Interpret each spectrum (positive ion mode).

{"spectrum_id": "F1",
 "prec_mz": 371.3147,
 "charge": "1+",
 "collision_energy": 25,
 "ions": [[71.086, 14.4, "C5H11+"], [72.089, 4.8], [83.049, 3.9, "C5H7O+"], [101.060, 42.4, "C5H9O2+"], [102.063, 12.4], [111.044, 57.8, "C6H7O2+"], [112.047, 25.4], [129.055, 100.0, "C6H9O3+"], [130.058, 38.4], [147.065, 70.1, "C6H11O4+"], [148.068, 32.9], [149.070, 5.5], [242.183, 2.9], [260.194, 2.8]]}
-> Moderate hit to Di(2-ethylhexyl) adipate, C(CCC(=O)OCC(CC)CCCC)CC(=O)OCC(CC)CCCC; C22H42O4 as [M+H]+. The formula is firmer than the structure. (Fatty Acyls). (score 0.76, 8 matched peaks). Elutes at 648 s.

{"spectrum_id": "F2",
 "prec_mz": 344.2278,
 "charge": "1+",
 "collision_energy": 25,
 "ions": [[89.060, 100.0, "C4H9O2+ from *CCOCCO"], [90.063, 6.2], [133.086, 77.3, "C6H13O3+ from *CCOCCOCCO"], [134.089, 17.8], [150.938, 4.6], [177.112, 21.2, "C8H17O4+ from *CCOCCOCCOCCO"], [178.116, 4.7], [202.078, 11.5], [221.138, 6.6], [226.886, 4.1], [283.176, 8.5, "C12H27O7+ from *OCCOCCOCCOCCOCCOCCO"], [327.202, 91.6, "C14H31O8+ (NH3 lost)"], [328.205, 49.1], [329.206, 4.5]]}
-> C14H30O8, seen as [M+NH4]+; assigned to heptaethylene glycol, OCCOCCOCCOCCOCCOCCOCCO. Estimated probability 0.93. Elutes at 691 s.
Ranked candidates for C14H30O8 [M+NH4]+: heptaethylene glycol, OCCOCCOCCOCCOCCOCCOCCO: 93% | none of these: 7%

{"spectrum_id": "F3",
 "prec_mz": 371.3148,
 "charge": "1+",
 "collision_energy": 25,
 "ions": [[71.086, 12.4, "C5H11+"], [83.049, 2.4, "C5H7O+"], [101.060, 35.1, "C5H9O2+"], [102.063, 1.0], [111.044, 57.8, "C6H7O2+"], [112.047, 2.4], [129.055, 100.0, "C6H9O3+"], [130.058, 3.8], [147.065, 75.0, "C6H11O4+"], [148.069, 2.6], [241.180, 3.2, "C14H25O3+ from *C(=O)CCCCC(=O)OCC(CC)CCCC"], [259.190, 5.0, "C14H27O4+ from *OC(=O)CCCCC(=O)OCC(CC)CCCC"]]}
-> Neutral formula C22H42O4 ([M+H]+); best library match Di(2-ethylhexyl) adipate, SMILES CCCCC(CC)COC(=O)CCCCC(=O)OCC(CC)CCCC. A positional isomer or stereoisomer could give the same spectrum. Belongs to Lipids and lipid-like molecules > Fatty Acyls. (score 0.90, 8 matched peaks). Elutes at 647 s.

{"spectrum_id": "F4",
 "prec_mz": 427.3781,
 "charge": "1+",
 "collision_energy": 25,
 "ions": [[71.086, 40.6, "C5H11+"], [85.101, 60.2, "C6H13+"], [89.060, 20.7], [101.060, 41.3, "C5H9O2+"], [111.044, 65.8, "C6H7O2+"], [129.055, 100.0, "C6H9O3+"], [133.086, 23.8], [147.065, 68.4, "C6H11O4+"], [167.055, 44.8], [209.997, 84.4], [237.992, 29.8], [256.003, 25.0], [269.211, 54.3, "C16H29O3+"], [287.222, 17.1, "C16H31O4+"]]}
-> Likely formula C26H50O4 ([M+H]+, ion C26H51O4+). Likely class: Fatty Acyls. Estimated probability 0.95. Elutes at 801 s.
Ranked candidates for C26H50O4 [M+H]+: bis(8-methylnonyl) hexanedioate, CC(C)CCCCCCCOC(=O)CCCCC(=O)OCCCCCCCC(C)C: 20% | didecyl hexanedioate, CCCCCCCCCCOC(=O)CCCCC(=O)OCCCCCCCCCC: 5% | CC(C)CCCC(C)CCOC(=O)CCCCC(=O)OCCC(C)CCCC(C)C (in silico): 4% | bis(5-methyl-2-propan-2-ylhexyl) hexanedioate, CC(C)CCC(COC(=O)CCCCC(=O)OCC(CCC(C)C)C(C)C)C(C)C: 4% | bis(2-ethyloctyl) hexanedioate, CCCCCCC(CC)COC(=O)CCCCC(=O)OCC(CC)CCCCCC: 4% | none of these: 63%

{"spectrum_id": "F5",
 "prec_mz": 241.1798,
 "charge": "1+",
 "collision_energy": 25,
 "ions": [[101.060, 100.0, "C5H9O2+"], [111.044, 67.2, "C6H7O2+"], [121.101, 33.0, "C9H13+"], [129.055, 32.9, "C6H9O3+"], [137.006, 25.3], [138.029, 27.4], [145.167, 31.1], [202.078, 82.6]]}
-> The ion is C14H25O3+. Estimated probability 0.97. Elutes at 751 s.
Ranked candidates for C14H26O4 [M+H-H2O]+: dibutyladipate, CCCCOC(=O)CCCCC(=O)OCCCC: 30% | Diisobutyl adipate, CC(C)COC(=O)CCCCC(=O)OCC(C)C: 4% | none of these: 66%

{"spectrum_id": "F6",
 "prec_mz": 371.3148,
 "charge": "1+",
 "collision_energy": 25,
 "ions": [[71.086, 12.5, "C5H11+"], [72.089, 1.6], [83.049, 3.8, "C5H7O+"], [101.060, 38.3, "C5H9O2+"], [102.063, 4.0], [111.044, 60.1, "C6H7O2+"], [112.047, 7.8], [129.054, 100.0, "C6H9O3+"], [130.058, 14.8], [147.065, 70.9, "C6H11O4+"], [148.068, 10.8], [241.180, 2.7, "C14H25O3+ from *C(=O)CCCCC(=O)OCC(CC)CCCC"], [259.191, 4.2, "C14H27O4+ from *OC(=O)CCCCC(=O)OCC(CC)CCCC"], [260.194, 1.7]]}
-> Level 2: Di(2-ethylhexyl) adipate | C22H42O4 | [M+H]+ | CCCCC(CC)COC(=O)CCCCC(=O)OCC(CC)CCCC. Belongs to Lipids and lipid-like molecules > Fatty Acyls. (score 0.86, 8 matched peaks). Elutes at 742 s.

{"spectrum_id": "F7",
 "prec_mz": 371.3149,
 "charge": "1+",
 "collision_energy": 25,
 "ions": [[71.086, 12.3, "C5H11+"], [72.089, 1.5], [83.049, 3.6, "C5H7O+"], [101.060, 38.3, "C5H9O2+"], [102.063, 4.4], [111.044, 58.3, "C6H7O2+"], [112.047, 8.6], [129.054, 100.0, "C6H9O3+"], [130.058, 14.1], [147.065, 67.6, "C6H11O4+"], [148.068, 10.3], [241.180, 2.7, "C14H25O3+ from *C(=O)CCCCC(=O)OCC(CC)CCCC"], [259.191, 3.7, "C14H27O4+ from *OC(=O)CCCCC(=O)OCC(CC)CCCC"], [260.194, 1.5]]}
-> Neutral formula C22H42O4 ([M+H]+); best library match Di(2-ethylhexyl) adipate, SMILES CCCCC(CC)COC(=O)CCCCC(=O)OCC(CC)CCCC. Class: Fatty Acyls. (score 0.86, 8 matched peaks). Elutes at 809 s.

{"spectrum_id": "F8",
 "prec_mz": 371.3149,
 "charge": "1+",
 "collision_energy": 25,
 "ions": [[71.086, 13.3, "C5H11+"], [72.089, 3.9], [83.049, 4.2, "C5H7O+"], [101.060, 41.6, "C5H9O2+"], [102.063, 14.2], [111.044, 57.0, "C6H7O2+"], [112.047, 24.8], [129.055, 100.0, "C6H9O3+"], [130.058, 45.5], [131.059, 3.0], [147.065, 77.7, "C6H11O4+"], [148.068, 34.6], [149.069, 5.3], [260.194, 3.8]]}
-> Level 3: C22H42O4 | [M+H]+ | Di(2-ethylhexyl) adipate or isomer | CCCCC(CC)COC(=O)CCCCC(=O)OCC(CC)CCCC. Belongs to Lipids and lipid-like molecules / Fatty Acyls. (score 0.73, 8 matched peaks). Elutes at 755 s.

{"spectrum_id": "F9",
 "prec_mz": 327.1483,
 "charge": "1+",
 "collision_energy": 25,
 "ions": [[98.984, 64.8], [109.076, 11.2, "C6H9N2+"], [110.096, 34.0, "C7H12N+"], [124.076, 10.4, "C7H10NO+"], [125.006, 29.0, "C6H5OS+"], [138.091, 100.0, "C8H12NO+"], [139.095, 23.6], [141.048, 9.9, "C6H9N2S+"], [156.077, 31.8, "C6H10N3O2+"], [174.992, 14.7], [188.049, 96.5, "C6H10N3O2S+"], [190.064, 12.2, "C6H12N3O2S+"], [202.078, 9.0], [236.098, 17.5, "C12H16N2OS+•"]]}
-> Likely formula C14H22N4O3S ([M+H]+, ion C14H23N4O3S+). Estimated probability 0.92. Elutes at 728 s.

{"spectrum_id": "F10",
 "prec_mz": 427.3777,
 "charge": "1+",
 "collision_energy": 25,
 "ions": [[71.086, 36.8, "C5H11+"], [85.101, 49.7, "C6H13+"], [101.060, 32.4, "C5H9O2+"], [111.044, 62.3, "C6H7O2+"], [129.055, 100.0, "C6H9O3+"], [147.065, 58.7, "C6H11O4+"], [149.045, 23.8], [167.055, 46.1], [168.055, 9.2], [202.078, 12.1], [257.077, 21.6], [269.211, 55.5, "C16H29O3+"], [287.222, 10.6, "C16H31O4+"], [427.378, 10.6, "C26H51O4+ precursor"]]}
-> Likely formula C26H50O4 ([M+H]+, ion C26H51O4+). Likely class: Fatty Acyls. Estimated probability 0.99. Elutes at 621 s.
Ranked candidates for C26H50O4 [M+H]+: bis(8-methylnonyl) hexanedioate, CC(C)CCCCCCCOC(=O)CCCCC(=O)OCCCCCCCC(C)C: 21% | didecyl hexanedioate, CCCCCCCCCCOC(=O)CCCCC(=O)OCCCCCCCCCC: 5% | CC(C)CCCC(C)CCOC(=O)CCCCC(=O)OCCC(C)CCCC(C)C (in silico): 4% | bis(5-methyl-2-propan-2-ylhexyl) hexanedioate, CC(C)CCC(COC(=O)CCCCC(=O)OCC(CCC(C)C)C(C)C)C(C)C: 4% | bis(2-ethyloctyl) hexanedioate, CCCCCCC(CC)COC(=O)CCCCC(=O)OCC(CC)CCCCCC: 4% | none of these: 62%

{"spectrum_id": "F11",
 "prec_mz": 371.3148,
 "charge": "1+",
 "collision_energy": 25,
 "ions": [[71.086, 16.0, "C5H11+"], [72.089, 4.0], [83.049, 4.1, "C5H7O+"], [101.060, 41.9, "C5H9O2+"], [102.063, 14.2], [111.044, 60.1, "C6H7O2+"], [112.047, 24.6], [129.055, 100.0, "C6H9O3+"], [130.058, 43.1], [131.059, 4.0], [147.065, 78.2, "C6H11O4+"], [148.068, 34.0], [149.070, 6.9], [260.194, 4.0]]}
-> Level 3: C22H42O4 | [M+H]+ | Di(2-ethylhexyl) adipate or isomer | CCCCC(CC)COC(=O)CCCCC(=O)OCC(CC)CCCC. Compound class: Lipids and lipid-like molecules / Fatty Acyls. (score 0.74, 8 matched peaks). Elutes at 683 s.

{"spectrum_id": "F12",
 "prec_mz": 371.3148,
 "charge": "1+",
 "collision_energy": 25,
 "ions": [[71.086, 12.3, "C5H11+"], [83.049, 2.5, "C5H7O+"], [101.060, 33.1, "C5H9O2+"], [111.044, 58.3, "C6H7O2+"], [112.047, 2.0], [129.054, 100.0, "C6H9O3+"], [130.058, 3.5], [147.065, 75.1, "C6H11O4+"], [148.068, 2.9], [241.180, 3.5, "C14H25O3+ from *C(=O)CCCCC(=O)OCC(CC)CCCC"], [259.190, 5.1, "C14H27O4+ from *OC(=O)CCCCC(=O)OCC(CC)CCCC"]]}
-> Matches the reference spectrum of Di(2-ethylhexyl) adipate. Formula C22H42O4, ion [M+H]+, structure C(C)C(CCCC)COC(=O)CCCCC(=O)OCC(CC)CCCC. Class: Fatty Acyls. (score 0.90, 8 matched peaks). Elutes at 741 s.

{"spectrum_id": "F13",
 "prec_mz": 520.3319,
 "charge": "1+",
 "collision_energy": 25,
 "ions": [[87.044, 6.2, "C4H7O2+"], [89.060, 76.6, "C4H9O2+"], [90.063, 4.9], [131.071, 4.9, "C6H11O3+"], [133.086, 100.0, "C6H13O3+"], [134.089, 7.2], [175.096, 4.1, "C8H15O4+"], [177.112, 31.1, "C8H17O4+"], [202.078, 6.2], [221.138, 9.8, "C10H21O5+"], [223.064, 5.4], [299.062, 7.6], [503.306, 10.6, "C22H47O12+ (NH3 lost)"], [504.310, 5.0]]}
-> Formula C22H46O12, ion [M+NH4]+. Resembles undecaethylene glycol (OCCOCCOCCOCCOCCOCCOCCOCCOCCOCCOCCO) but not peak for peak; possibly an isomer. (Organooxygen compounds). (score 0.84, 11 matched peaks). Elutes at 744 s.

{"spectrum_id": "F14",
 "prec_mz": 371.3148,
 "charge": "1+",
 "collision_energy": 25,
 "ions": [[71.086, 11.5, "C5H11+"], [83.049, 2.7, "C5H7O+"], [101.060, 35.0, "C5H9O2+"], [111.044, 59.9, "C6H7O2+"], [112.047, 2.3], [129.055, 100.0, "C6H9O3+"], [130.058, 4.0], [147.065, 74.7, "C6H11O4+"], [148.068, 3.0], [201.033, 2.6], [217.010, 2.2], [241.180, 3.1, "C14H25O3+ from *C(=O)CCCCC(=O)OCC(CC)CCCC"], [245.005, 3.1], [259.190, 4.8, "C14H27O4+ from *OC(=O)CCCCC(=O)OCC(CC)CCCC"]]}
-> Neutral formula C22H42O4 ([M+H]+); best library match Di(2-ethylhexyl) adipate, SMILES CCCCC(CC)COC(=O)CCCCC(=O)OCC(CC)CCCC. Isomers are not excluded. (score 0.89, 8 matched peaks). Elutes at 656 s.

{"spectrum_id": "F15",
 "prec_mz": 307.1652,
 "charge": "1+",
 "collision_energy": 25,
 "ions": [[124.076, 6.5, "C7H10NO+"], [126.091, 3.8], [136.076, 9.3, "C8H10NO+"], [138.091, 24.2, "C8H12NO+"], [152.071, 12.9, "C8H10NO2+"], [164.071, 100.0, "C9H10NO2+"], [165.074, 6.3], [170.081, 3.8], [171.014, 8.8], [182.081, 24.3, "C9H12NO3+"], [202.078, 4.0], [239.113, 4.8], [289.155, 6.5, "C16H21N2O3+ (H2O lost)"], [307.165, 11.9, "C16H23N2O4+ precursor"]]}
-> The ion is C16H23N2O4+. Estimated probability 0.99. Elutes at 785 s.

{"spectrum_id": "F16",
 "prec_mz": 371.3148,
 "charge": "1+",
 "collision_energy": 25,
 "ions": [[71.086, 13.0, "C5H11+"], [83.049, 2.8, "C5H7O+"], [89.060, 3.3], [101.060, 34.8, "C5H9O2+"], [102.063, 1.1], [111.044, 59.4, "C6H7O2+"], [112.047, 2.1], [129.054, 100.0, "C6H9O3+"], [130.058, 4.2], [133.086, 2.7], [147.065, 77.5, "C6H11O4+"], [148.068, 3.0], [241.180, 3.1, "C14H25O3+ from *C(=O)CCCCC(=O)OCC(CC)CCCC"], [259.190, 5.1, "C14H27O4+ from *OC(=O)CCCCC(=O)OCC(CC)CCCC"]]}
-> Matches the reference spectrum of Di(2-ethylhexyl) adipate. Formula C22H42O4, ion [M+H]+, structure CCCCC(CC)COC(=O)CCCCC(=O)OCC(CC)CCCC. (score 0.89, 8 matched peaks). Elutes at 709 s.

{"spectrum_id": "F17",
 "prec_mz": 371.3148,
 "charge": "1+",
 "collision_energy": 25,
 "ions": [[71.086, 13.1, "C5H11+"], [83.049, 3.1, "C5H7O+"], [89.060, 2.4], [101.060, 38.0, "C5H9O2+"], [102.063, 4.0], [111.044, 58.8, "C6H7O2+"], [112.047, 8.1], [129.054, 100.0, "C6H9O3+"], [130.058, 14.6], [147.065, 79.2, "C6H11O4+"], [148.068, 12.2], [241.180, 2.7, "C14H25O3+"], [259.190, 3.7, "C14H27O4+"], [260.194, 2.1]]}
-> Tentative: Di(2-ethylhexyl) adipate (C22H42O4, [M+H]+), CCCCC(CC)COC(=O)CCCCC(=O)OCC(CC)CCCC, or a close isomer. (Lipids and lipid-like molecules > Fatty Acyls). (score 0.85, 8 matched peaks). Elutes at 710 s.

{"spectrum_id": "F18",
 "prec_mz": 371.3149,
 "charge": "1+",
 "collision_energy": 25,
 "ions": [[71.086, 12.7, "C5H11+"], [83.049, 2.6, "C5H7O+"], [101.060, 35.9, "C5H9O2+"], [102.063, 1.1], [111.044, 59.7, "C6H7O2+"], [112.047, 2.3], [129.055, 100.0, "C6H9O3+"], [130.058, 3.7], [147.065, 76.3, "C6H11O4+"], [148.068, 2.9], [241.180, 3.2, "C14H25O3+ from *C(=O)CCCCC(=O)OCC(CC)CCCC"], [259.190, 4.9, "C14H27O4+ from *OC(=O)CCCCC(=O)OCC(CC)CCCC"]]}
-> [M+H]+ of Di(2-ethylhexyl) adipate (C22H42O4); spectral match. CCCCC(CC)COC(=O)CCCCC(=O)OCC(CC)CCCC. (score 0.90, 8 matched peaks). Elutes at 774 s.

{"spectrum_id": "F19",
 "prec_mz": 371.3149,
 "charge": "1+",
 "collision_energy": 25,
 "ions": [[71.086, 13.5, "C5H11+"], [72.089, 1.5], [83.049, 3.6, "C5H7O+"], [101.060, 38.3, "C5H9O2+"], [102.063, 4.3], [111.044, 57.8, "C6H7O2+"], [112.047, 8.0], [129.054, 100.0, "C6H9O3+"], [130.058, 14.3], [147.065, 80.9, "C6H11O4+"], [148.068, 13.2], [241.180, 2.6, "C14H25O3+"], [259.190, 4.1, "C14H27O4+"], [260.194, 2.6]]}
-> Formula C22H42O4, ion [M+H]+. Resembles Di(2-ethylhexyl) adipate (CCCCC(CC)COC(=O)CCCCC(=O)OCC(CC)CCCC) but not peak for peak; possibly an isomer. Class: Lipids and lipid-like molecules / Fatty Acyls. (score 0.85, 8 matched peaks). Elutes at 795 s.

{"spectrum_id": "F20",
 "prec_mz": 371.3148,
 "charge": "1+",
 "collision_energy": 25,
 "ions": [[71.086, 13.4, "C5H11+"], [72.089, 1.5], [83.049, 3.5, "C5H7O+"], [101.060, 39.3, "C5H9O2+"], [102.063, 4.0], [111.044, 58.4, "C6H7O2+"], [112.047, 8.1], [129.054, 100.0, "C6H9O3+"], [130.058, 14.9], [147.065, 71.0, "C6H11O4+"], [148.068, 10.8], [241.180, 2.8, "C14H25O3+ from *C(=O)CCCCC(=O)OCC(CC)CCCC"], [259.191, 3.7, "C14H27O4+ from *OC(=O)CCCCC(=O)OCC(CC)CCCC"], [260.194, 1.8]]}
-> C22H42O4, seen as [M+H]+. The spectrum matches Di(2-ethylhexyl) adipate, CCCCC(CC)COC(=O)CCCCC(=O)OCC(CC)CCCC (MSI level 2). (Fatty Acyls). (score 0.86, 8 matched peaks). Elutes at 647 s.

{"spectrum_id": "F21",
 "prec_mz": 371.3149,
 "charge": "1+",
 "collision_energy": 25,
 "ions": [[71.086, 11.2, "C5H11+"], [83.049, 2.7, "C5H7O+"], [101.060, 34.1, "C5H9O2+"], [111.044, 59.3, "C6H7O2+"], [112.047, 2.3], [129.054, 100.0, "C6H9O3+"], [130.058, 4.0], [147.065, 76.7, "C6H11O4+"], [148.068, 2.9], [241.180, 3.4, "C14H25O3+ from *C(=O)CCCCC(=O)OCC(CC)CCCC"], [259.190, 5.7, "C14H27O4+ from *OC(=O)CCCCC(=O)OCC(CC)CCCC"]]}
-> [M+H]+, C22H42O4, C(CCCC(=O)OCC(CC)CCCC)C(=O)OCC(CC)CCCC, Di(2-ethylhexyl) adipate [level 2]. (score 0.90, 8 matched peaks). Elutes at 808 s.

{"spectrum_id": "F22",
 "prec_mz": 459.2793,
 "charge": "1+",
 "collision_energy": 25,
 "ions": [[87.044, 6.4, "C4H7O2+"], [89.060, 100.0, "C4H9O2+"], [90.063, 7.1], [131.070, 5.1, "C6H11O3+"], [133.086, 89.8, "C6H13O3+"], [134.089, 10.7], [150.935, 1.9], [177.112, 30.0, "C8H17O4+"], [178.115, 3.5], [202.078, 5.1], [221.138, 4.6, "C10H21O5+"], [371.227, 2.3, "C16H35O9+ (C4H8O2 lost)"], [415.254, 6.0, "C18H39O10+ (C2H4O lost)"], [459.280, 24.1, "C20H43O11+ precursor"]]}
-> Level 3: C20H42O11 | [M+H]+ | decaethylene glycol or isomer | C(COCCOCCOCCO)OCCOCCOCCOCCOCCOCCO. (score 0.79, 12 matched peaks). Elutes at 732 s.

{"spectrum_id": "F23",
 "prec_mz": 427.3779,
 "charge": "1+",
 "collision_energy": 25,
 "ions": [[71.086, 43.5, "C5H11+"], [85.101, 65.9, "C6H13+"], [101.060, 35.4, "C5H9O2+"], [111.044, 59.7, "C6H7O2+"], [129.055, 100.0, "C6H9O3+"], [147.065, 58.2, "C6H11O4+"], [149.045, 21.8], [167.055, 29.7], [202.078, 14.7], [209.997, 7.8], [269.211, 65.6, "C16H29O3+"], [270.214, 7.7], [287.221, 11.6, "C16H31O4+"], [427.379, 8.1, "C26H51O4+ precursor"]]}
-> Likely formula C26H50O4 ([M+H]+, ion C26H51O4+). Likely class: Fatty Acyls. Estimated probability 0.99. Elutes at 793 s.
Ranked candidates for C26H50O4 [M+H]+: bis(8-methylnonyl) hexanedioate, CC(C)CCCCCCCOC(=O)CCCCC(=O)OCCCCCCCC(C)C: 21% | didecyl hexanedioate, CCCCCCCCCCOC(=O)CCCCC(=O)OCCCCCCCCCC: 5% | CC(C)CCCC(C)CCOC(=O)CCCCC(=O)OCCC(C)CCCC(C)C (in silico): 4% | bis(5-methyl-2-propan-2-ylhexyl) hexanedioate, CC(C)CCC(COC(=O)CCCCC(=O)OCC(CCC(C)C)C(C)C)C(C)C: 4% | bis(2-ethyloctyl) hexanedioate, CCCCCCC(CC)COC(=O)CCCCC(=O)OCC(CC)CCCCCC: 4% | none of these: 62%

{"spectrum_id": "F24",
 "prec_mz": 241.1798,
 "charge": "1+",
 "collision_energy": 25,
 "ions": [[55.054, 42.7, "C4H7+"], [83.049, 33.9, "C5H7O+"], [84.875, 29.5], [101.060, 100.0, "C5H9O2+"], [111.044, 71.4, "C6H7O2+"], [129.055, 51.3, "C6H9O3+"], [150.937, 39.3], [150.955, 33.9], [189.064, 32.7], [202.078, 87.1]]}
-> The ion is C14H25O3+. Estimated probability 0.99. Elutes at 804 s.

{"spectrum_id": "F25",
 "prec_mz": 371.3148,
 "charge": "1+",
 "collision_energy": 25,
 "ions": [[71.086, 12.9, "C5H11+"], [83.049, 3.4, "C5H7O+"], [101.060, 40.5, "C5H9O2+"], [102.063, 4.0], [111.044, 59.5, "C6H7O2+"], [112.048, 8.2], [129.055, 100.0, "C6H9O3+"], [130.058, 13.9], [147.065, 76.2, "C6H11O4+"], [148.069, 11.3], [201.033, 6.2], [217.010, 5.3], [245.005, 6.6], [259.190, 3.9, "C14H27O4+"]]}
-> Tentative: Di(2-ethylhexyl) adipate (C22H42O4, [M+H]+), CCC(CCCC)COC(=O)CCCCC(=O)OCC(CC)CCCC, or a close isomer. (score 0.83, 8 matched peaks). Elutes at 656 s.

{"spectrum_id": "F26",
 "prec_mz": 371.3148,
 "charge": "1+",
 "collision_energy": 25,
 "ions": [[71.086, 13.8, "C5H11+"], [72.089, 1.7], [83.049, 3.7, "C5H7O+"], [101.060, 40.5, "C5H9O2+"], [102.063, 4.5], [111.044, 60.1, "C6H7O2+"], [112.047, 7.9], [129.054, 100.0, "C6H9O3+"], [130.058, 14.3], [147.065, 79.2, "C6H11O4+"], [148.068, 13.0], [241.180, 2.7, "C14H25O3+ from *C(=O)CCCCC(=O)OCC(CC)CCCC"], [259.191, 3.8, "C14H27O4+ from *OC(=O)CCCCC(=O)OCC(CC)CCCC"], [260.194, 1.9]]}
-> Di(2-ethylhexyl) adipate, C22H42O4, [M+H]+, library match (level 2). SMILES CCCCC(CC)COC(=O)CCCCC(=O)OCC(CC)CCCC. Belongs to Fatty Acyls. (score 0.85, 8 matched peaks). Elutes at 734 s.

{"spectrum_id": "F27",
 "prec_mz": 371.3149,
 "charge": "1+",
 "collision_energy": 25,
 "ions": [[71.086, 13.0, "C5H11+"], [72.089, 1.5], [83.049, 3.6, "C5H7O+"], [101.060, 38.3, "C5H9O2+"], [102.063, 3.9], [111.044, 60.1, "C6H7O2+"], [112.047, 7.9], [129.054, 100.0, "C6H9O3+"], [130.058, 14.9], [147.065, 72.3, "C6H11O4+"], [148.068, 11.2], [241.180, 2.9, "C14H25O3+ from *C(=O)CCCCC(=O)OCC(CC)CCCC"], [259.190, 4.0, "C14H27O4+ from *OC(=O)CCCCC(=O)OCC(CC)CCCC"], [260.194, 1.6]]}
-> Neutral formula C22H42O4 ([M+H]+); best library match Di(2-ethylhexyl) adipate, SMILES CCCCC(CC)COC(=O)CCCCC(=O)OCC(CC)CCCC. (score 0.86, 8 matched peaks). Elutes at 774 s.

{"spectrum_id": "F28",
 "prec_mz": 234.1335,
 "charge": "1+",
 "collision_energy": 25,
 "ions": [[75.044, 2.5], [85.029, 1.8], [86.097, 100.0, "C5H12N+"], [87.100, 1.8], [102.055, 12.6, "C4H8NO2+"], [127.112, 3.7], [130.086, 3.1], [132.102, 18.9, "C6H14NO2+"], [170.118, 10.0, "C9H16NO2+ (CH2O2 + H2O lost)"], [188.128, 65.4, "C9H18NO3+ (CH2O2 lost)"], [189.131, 3.1], [202.078, 3.3], [216.123, 3.6], [234.134, 9.1, "C10H20NO5+ precursor"]]}
-> Likely formula C10H19NO5 ([M+H]+, ion C10H20NO5+). Likely class: Carboxylic acids and derivatives. Estimated probability 0.98. Elutes at 734 s.
Ranked candidates for C10H19NO5 [M+H]+: CCC(C)C(NC(=O)C(O)C(C)O)C(=O)O (in silico): 15% | none of these: 85%

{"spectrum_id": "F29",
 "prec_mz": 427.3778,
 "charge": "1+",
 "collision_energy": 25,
 "ions": [[71.086, 42.2, "C5H11+"], [85.101, 53.7, "C6H13+"], [101.060, 37.2, "C5H9O2+"], [111.044, 55.9, "C6H7O2+"], [129.055, 100.0, "C6H9O3+"], [147.065, 60.3, "C6H11O4+"], [167.055, 52.7], [168.055, 12.0], [169.053, 6.5], [202.078, 13.7], [250.089, 10.5], [269.211, 71.9, "C16H29O3+"], [270.215, 6.4], [287.222, 19.7, "C16H31O4+"]]}
-> Likely formula C26H50O4 ([M+H]+, ion C26H51O4+). Likely class: Fatty Acyls. Estimated probability 0.99. Elutes at 682 s.
Ranked candidates for C26H50O4 [M+H]+: bis(8-methylnonyl) hexanedioate, CC(C)CCCCCCCOC(=O)CCCCC(=O)OCCCCCCCC(C)C: 21% | didecyl hexanedioate, CCCCCCCCCCOC(=O)CCCCC(=O)OCCCCCCCCCC: 5% | CC(C)CCCC(C)CCOC(=O)CCCCC(=O)OCCC(C)CCCC(C)C (in silico): 4% | bis(5-methyl-2-propan-2-ylhexyl) hexanedioate, CC(C)CCC(COC(=O)CCCCC(=O)OCC(CCC(C)C)C(C)C)C(C)C: 4% | bis(2-ethyloctyl) hexanedioate, CCCCCCC(CC)COC(=O)CCCCC(=O)OCC(CC)CCCCCC: 4% | none of these: 62%

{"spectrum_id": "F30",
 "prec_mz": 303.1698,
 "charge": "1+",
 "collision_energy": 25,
 "ions": [[96.081, 1.3], [120.081, 2.1], [121.089, 1.3], [124.076, 23.1, "C7H10NO+"], [125.079, 3.7], [138.091, 3.4], [180.102, 100.0, "C10H14NO2+"], [181.105, 26.6], [182.107, 1.0], [303.170, 5.8, "C17H23N2O3+ precursor"]]}
-> Ion formula probably C17H23N2O3+. Estimated probability 0.53. Elutes at 726 s.

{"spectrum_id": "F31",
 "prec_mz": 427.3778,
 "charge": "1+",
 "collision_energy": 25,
 "ions": [[71.086, 41.7, "C5H11+"], [85.101, 51.4, "C6H13+"], [89.060, 9.6], [101.060, 41.8, "C5H9O2+"], [111.044, 68.6, "C6H7O2+"], [129.055, 100.0, "C6H9O3+"], [147.065, 60.6, "C6H11O4+"], [149.045, 25.1], [167.055, 35.9], [202.078, 13.1], [269.211, 67.4, "C16H29O3+"], [287.222, 19.0, "C16H31O4+"], [411.223, 38.8], [427.377, 13.5, "C26H51O4+ precursor"]]}
-> Likely formula C26H50O4 ([M+H]+, ion C26H51O4+). Likely class: Fatty Acyls. Estimated probability 0.98. Elutes at 693 s.
Ranked candidates for C26H50O4 [M+H]+: bis(8-methylnonyl) hexanedioate, CC(C)CCCCCCCOC(=O)CCCCC(=O)OCCCCCCCC(C)C: 21% | didecyl hexanedioate, CCCCCCCCCCOC(=O)CCCCC(=O)OCCCCCCCCCC: 5% | CC(C)CCCC(C)CCOC(=O)CCCCC(=O)OCCC(C)CCCC(C)C (in silico): 4% | bis(5-methyl-2-propan-2-ylhexyl) hexanedioate, CC(C)CCC(COC(=O)CCCCC(=O)OCC(CCC(C)C)C(C)C)C(C)C: 4% | bis(2-ethyloctyl) hexanedioate, CCCCCCC(CC)COC(=O)CCCCC(=O)OCC(CC)CCCCCC: 4% | none of these: 62%

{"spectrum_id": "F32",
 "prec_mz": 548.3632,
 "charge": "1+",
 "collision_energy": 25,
 "ions": [[87.044, 5.7, "C4H7O2+"], [89.060, 76.5, "C4H9O2+"], [131.070, 5.4, "C6H11O3+"], [133.086, 100.0, "C6H13O3+"], [134.090, 4.7], [177.112, 39.5, "C8H17O4+"], [202.078, 8.7], [221.139, 8.9, "C10H21O5+"], [239.148, 4.2, "C10H23O6+"], [283.175, 3.7], [303.171, 8.7], [503.307, 16.1, "C22H47O12+ (C2H7N lost)"], [504.307, 4.9], [548.365, 6.4, "C24H54NO12+ precursor"]]}
-> Likely formula C24H50O12 ([M+NH4]+, ion C24H54NO12+). Likely class: Organooxygen compounds. Estimated probability 0.92. Elutes at 743 s.
Ranked candidates for C24H50O12 [M+NH4]+: CCOCCOCCOCCOCCOCCOCCOCCOCCOCCOCCOCCO (in silico): 13% | none of these: 87%

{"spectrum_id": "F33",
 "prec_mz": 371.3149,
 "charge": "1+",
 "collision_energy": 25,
 "ions": [[71.086, 11.9, "C5H11+"], [83.049, 2.7, "C5H7O+"], [101.060, 34.2, "C5H9O2+"], [102.063, 1.1], [111.044, 58.1, "C6H7O2+"], [112.047, 2.2], [129.054, 100.0, "C6H9O3+"], [130.058, 3.6], [147.065, 75.9, "C6H11O4+"], [148.068, 2.7], [241.180, 3.2, "C14H25O3+ from *C(=O)CCCCC(=O)OCC(CC)CCCC"], [259.190, 5.2, "C14H27O4+ from *OC(=O)CCCCC(=O)OCC(CC)CCCC"]]}
-> [M+H]+ of Di(2-ethylhexyl) adipate (C22H42O4); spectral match. CCCCC(CC)COC(=O)CCCCC(=O)OCC(CC)CCCC. Compound class: Fatty Acyls. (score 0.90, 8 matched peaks). Elutes at 794 s.

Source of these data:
Organism or sample type: Homo sapiens
Acquired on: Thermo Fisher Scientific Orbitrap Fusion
Clinical group: maternal vitamin D sufficient (25-D >45 ng/mL)
Extract: methanol
Material: infant stool
Run details: vitamin d status: High; sample source: Infant Stool MS Ionization; chromatography: Reversed phase; Phenomenex Luna C18 (100 mm x 1 mm, 3-micron, 100 angstrom Pore)
Data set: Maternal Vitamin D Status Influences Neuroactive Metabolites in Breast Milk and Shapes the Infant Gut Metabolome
